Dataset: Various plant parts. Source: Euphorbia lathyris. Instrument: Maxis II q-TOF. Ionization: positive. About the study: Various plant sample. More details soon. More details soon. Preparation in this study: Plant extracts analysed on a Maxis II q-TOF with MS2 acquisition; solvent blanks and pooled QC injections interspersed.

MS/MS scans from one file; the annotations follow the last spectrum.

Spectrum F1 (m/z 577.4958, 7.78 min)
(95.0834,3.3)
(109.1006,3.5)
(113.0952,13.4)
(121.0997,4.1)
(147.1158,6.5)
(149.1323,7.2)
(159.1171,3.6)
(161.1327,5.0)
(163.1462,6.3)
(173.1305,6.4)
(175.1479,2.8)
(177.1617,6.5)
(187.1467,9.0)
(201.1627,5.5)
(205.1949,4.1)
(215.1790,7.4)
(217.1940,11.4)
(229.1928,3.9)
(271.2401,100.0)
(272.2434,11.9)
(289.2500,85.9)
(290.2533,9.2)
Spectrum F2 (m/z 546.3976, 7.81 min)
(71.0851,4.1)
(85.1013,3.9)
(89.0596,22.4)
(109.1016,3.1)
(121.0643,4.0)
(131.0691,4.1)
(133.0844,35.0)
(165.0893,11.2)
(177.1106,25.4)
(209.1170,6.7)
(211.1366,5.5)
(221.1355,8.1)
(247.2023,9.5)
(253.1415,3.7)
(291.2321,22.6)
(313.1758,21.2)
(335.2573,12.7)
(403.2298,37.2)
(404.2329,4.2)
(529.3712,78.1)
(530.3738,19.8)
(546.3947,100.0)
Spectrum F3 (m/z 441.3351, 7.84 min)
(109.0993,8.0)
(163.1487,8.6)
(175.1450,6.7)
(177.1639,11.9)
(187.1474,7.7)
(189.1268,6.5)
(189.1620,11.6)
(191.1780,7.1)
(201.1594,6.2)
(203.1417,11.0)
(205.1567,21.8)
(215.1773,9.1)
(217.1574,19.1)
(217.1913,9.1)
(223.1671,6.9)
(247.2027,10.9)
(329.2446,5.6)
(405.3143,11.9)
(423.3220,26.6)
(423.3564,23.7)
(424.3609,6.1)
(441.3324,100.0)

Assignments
F1 (577.4958): The ion is C40H65O2+. (p = 0.99)
F2 (546.3976): C29H56NO8+; most likely C29H52O8 as [M+NH4]+. No structure assigned.
Structure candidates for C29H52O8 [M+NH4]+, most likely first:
  CCCCCCC(C)(C)c1ccc(OCCOCCOCCOCCOCCOCCOCCO)cc1, p=20%
  CCCCCCCCCc1ccc(OCCOCCOCCOCCOCCOCCOCCO)cc1, p=15%
  CCC(C)CCC(CC)c1ccc(OCCOCCOCCOCCOCCOCCOCCO)cc1, p=5%
  CC(C)CCCCCCc1ccc(OCCOCCOCCOCCOCCOCCOCCO)cc1, p=4%
  something else, p=56%
F3 (441.3351): The ion is C29H45O3+.
